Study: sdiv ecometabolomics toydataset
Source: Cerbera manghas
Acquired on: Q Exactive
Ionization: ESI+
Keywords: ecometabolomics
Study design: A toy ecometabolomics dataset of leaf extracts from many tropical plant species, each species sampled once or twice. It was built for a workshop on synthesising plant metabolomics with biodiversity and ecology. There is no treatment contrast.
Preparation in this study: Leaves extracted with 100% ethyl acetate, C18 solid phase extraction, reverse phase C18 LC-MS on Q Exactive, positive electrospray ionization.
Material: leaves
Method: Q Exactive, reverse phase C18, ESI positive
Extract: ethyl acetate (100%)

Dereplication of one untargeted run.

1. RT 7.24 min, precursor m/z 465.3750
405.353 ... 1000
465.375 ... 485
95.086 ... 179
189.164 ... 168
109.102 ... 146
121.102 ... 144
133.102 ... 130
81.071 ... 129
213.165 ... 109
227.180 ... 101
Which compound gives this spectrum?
Composition C32H49O2+; not identified further.
Fragment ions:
- 81.071 C6H9+
- 95.086 C7H11+
- 109.102 C8H13+
- 189.164 C14H21+
- 213.165 C16H21+
- 227.180 C17H23+
- 405.353 C30H45+
- 465.375 C32H49O2+ (precursor)

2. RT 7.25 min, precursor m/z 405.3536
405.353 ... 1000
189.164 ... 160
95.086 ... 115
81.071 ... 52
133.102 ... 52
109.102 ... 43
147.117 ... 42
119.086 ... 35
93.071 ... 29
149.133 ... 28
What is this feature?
Composition C30H45+; not identified further. Possibly formed in the source.
Fragment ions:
- 81.071 C6H9+
- 93.071 C7H9+
- 95.086 C7H11+
- 109.102 C8H13+
- 119.086 C9H11+
- 149.133 C11H17+
- 189.164 C14H21+
- 405.353 C30H45+ (precursor)

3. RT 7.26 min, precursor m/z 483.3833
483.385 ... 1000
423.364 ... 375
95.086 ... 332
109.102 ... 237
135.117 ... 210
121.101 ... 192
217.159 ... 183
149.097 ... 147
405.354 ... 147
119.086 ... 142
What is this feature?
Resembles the [M+H]+ spectrum of 11-oxo-alpha-amyrin (CC1CCC2(C)CCC3(C)C(=CC(=O)C4C5(C)CCC(O)C(C)(C)C5CCC43C)C2C1C, m/z 441.3727); the precursor differs by +C2H2O. So [M+H]+ of C32H50O3. The scaffold is a hypothesis.
Fragment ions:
- 95.086 C7H11+
- 109.102 C8H13+
- 119.086 C9H11+
- 149.097 C10H13O+
- 217.159 C15H21O+
- 423.364 C30H47O+
- 483.385 C32H51O3+ (precursor)

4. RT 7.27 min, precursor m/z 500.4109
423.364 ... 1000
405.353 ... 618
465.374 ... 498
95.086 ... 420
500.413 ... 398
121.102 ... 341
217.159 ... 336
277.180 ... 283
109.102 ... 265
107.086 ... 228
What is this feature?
Composition C32H54NO3+; not identified further. Class: Prenol lipids.
Fragment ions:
- 95.086 C7H11+
- 107.086 C8H11+
- 109.102 C8H13+
- 217.159 C15H21O+
- 277.180 C17H25O3+
- 405.353 C30H45+
- 423.364 C30H47O+
- 465.374 C32H49O2+
- 500.413 C32H54NO3+ (precursor)

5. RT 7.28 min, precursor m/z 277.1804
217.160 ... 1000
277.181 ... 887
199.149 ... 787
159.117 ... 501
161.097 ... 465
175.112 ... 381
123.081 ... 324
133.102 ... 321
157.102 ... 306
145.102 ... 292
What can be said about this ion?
Composition C17H25O3+; not identified further.
Fragment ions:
- 123.081 C8H11O+
- 157.102 C12H13+
- 159.117 C12H15+
- 161.097 C11H13O+
- 175.112 C12H15O+
- 199.149 C15H19+
- 217.160 C15H21O+
- 277.181 C17H25O3+ (precursor)

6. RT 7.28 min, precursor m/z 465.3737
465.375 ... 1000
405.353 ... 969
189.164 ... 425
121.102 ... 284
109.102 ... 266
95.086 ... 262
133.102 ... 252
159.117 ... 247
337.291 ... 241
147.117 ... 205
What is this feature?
Composition C32H49O2+; not identified further.
Fragment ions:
- 95.086 C7H11+
- 109.102 C8H13+
- 159.117 C12H15+
- 189.164 C14H21+
- 337.291 C25H37+
- 405.353 C30H45+
- 465.375 C32H49O2+ (precursor)

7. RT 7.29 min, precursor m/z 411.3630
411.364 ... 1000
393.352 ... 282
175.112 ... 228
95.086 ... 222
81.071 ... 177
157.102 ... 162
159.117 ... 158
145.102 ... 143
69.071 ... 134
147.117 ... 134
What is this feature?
Composition C29H47O+; not identified further. Class: Steroids and steroid derivatives.
Fragment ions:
- 69.071 C5H9+
- 81.071 C6H9+
- 95.086 C7H11+
- 157.102 C12H13+
- 159.117 C12H15+
- 175.112 C12H15O+
- 393.352 C29H45+
- 411.364 C29H47O+ (precursor)

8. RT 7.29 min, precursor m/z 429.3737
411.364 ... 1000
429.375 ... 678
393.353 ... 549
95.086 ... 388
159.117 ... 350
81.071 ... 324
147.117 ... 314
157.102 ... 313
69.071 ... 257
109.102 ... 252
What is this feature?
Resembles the [M+H-H2O]+ spectrum of cholestan-6-oxo-3,5-diol (LMST01010126) (CC(C)CCCC(C)C1CCC2C3CC(=O)C4(O)CC(O)CCC4(C)C3CCC12C, m/z 401.3414); the precursor differs by +C2H4. Ion formula C29H49O2+. The scaffold is a hypothesis.
Fragment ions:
- 69.071 C5H9+
- 81.071 C6H9+
- 95.086 C7H11+
- 109.102 C8H13+
- 157.102 C12H13+
- 159.117 C12H15+
- 393.353 C29H45+
- 411.364 C29H47O+
- 429.375 C29H49O2+ (precursor)

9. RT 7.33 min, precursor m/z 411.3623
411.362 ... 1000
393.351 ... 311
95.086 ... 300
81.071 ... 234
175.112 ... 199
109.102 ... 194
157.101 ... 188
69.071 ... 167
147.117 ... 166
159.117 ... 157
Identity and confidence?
Composition C29H47O+; not identified further. Class: Steroids and steroid derivatives.
Fragment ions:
- 69.071 C5H9+
- 81.071 C6H9+
- 95.086 C7H11+
- 109.102 C8H13+
- 157.101 C12H13+
- 159.117 C12H15+
- 175.112 C12H15O+
- 393.351 C29H45+
- 411.362 C29H47O+ (precursor)

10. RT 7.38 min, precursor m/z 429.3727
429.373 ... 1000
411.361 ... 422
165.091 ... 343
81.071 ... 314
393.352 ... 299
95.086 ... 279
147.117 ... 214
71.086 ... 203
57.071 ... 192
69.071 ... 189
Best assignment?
C29H49O2+; most likely C29H48O2 as [M+H]+. No structure assigned.
Fragment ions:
- 57.071 C4H9+
- 69.071 C5H9+
- 71.086 C5H11+
- 81.071 C6H9+
- 95.086 C7H11+
- 165.091 C10H13O2+
- 393.352 C29H45+
- 411.361 C29H47O+
- 429.373 C29H49O2+ (precursor)
Ranked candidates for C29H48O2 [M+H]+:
- CCC(CCC(C)C1CCC2C3C(=O)C=C4CC(O)CCC4(C)C3CCC12C)C(C)C (24%)
- CCC(CCC(C)C1CCC2C3C(C=O)=C4CC(O)CCC4(C)C3CCC12C)C(C)C (14%)
- Stigmastane-3,6-dione, CCC(CCC(C)C1CCC2C3CC(=O)C4CC(=O)CCC4(C)C3CCC12C)C(C)C (8%)
- CCC(CCC(C)C1CCC2C3CC(=O)C4(O)CC=CCC4(C)C3CCC12C)C(C)C (6%)
- 1alpha-Hydroxyvitamin D5, C=C1C(=CC=C2CCCC3(C)C2CCC3C(C)CCC(CC)C(C)C)CC(O)CC1O (5%)
- none of these (43%)

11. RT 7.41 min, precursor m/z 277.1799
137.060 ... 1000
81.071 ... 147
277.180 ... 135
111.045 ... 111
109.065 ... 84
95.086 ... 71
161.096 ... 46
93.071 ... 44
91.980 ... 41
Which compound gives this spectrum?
Composition C17H25O3+; not identified further.
Fragment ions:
- 81.071 C6H9+
- 93.071 C7H9+
- 95.086 C7H11+
- 109.065 C7H9O+
- 111.045 C6H7O2+
- 137.060 C8H9O2+
- 161.096 C11H13O+
- 277.180 C17H25O3+ (precursor)

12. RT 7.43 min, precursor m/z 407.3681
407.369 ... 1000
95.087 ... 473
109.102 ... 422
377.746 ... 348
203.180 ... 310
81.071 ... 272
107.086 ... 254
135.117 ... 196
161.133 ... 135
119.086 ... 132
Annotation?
Composition C30H47+; not identified further.
Fragment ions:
- 81.071 C6H9+
- 95.087 C7H11+
- 107.086 C8H11+
- 109.102 C8H13+
- 119.086 C9H11+
- 161.133 C12H17+
- 203.180 C15H23+
- 407.369 C30H47+ (precursor)
Ranked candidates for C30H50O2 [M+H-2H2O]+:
- Betulin, C=C(C)C1CCC2(CO)CCC3(C)C(CCC4C5(C)CCC(O)C(C)(C)C5CCC43C)C12 (6%)
- Faradiol, CC1=CCC2(C)C(O)CC3(C)C(CCC4C5(C)CCC(O)C(C)(C)C5CCC43C)C2C1C (4%)
- none of these (90%)
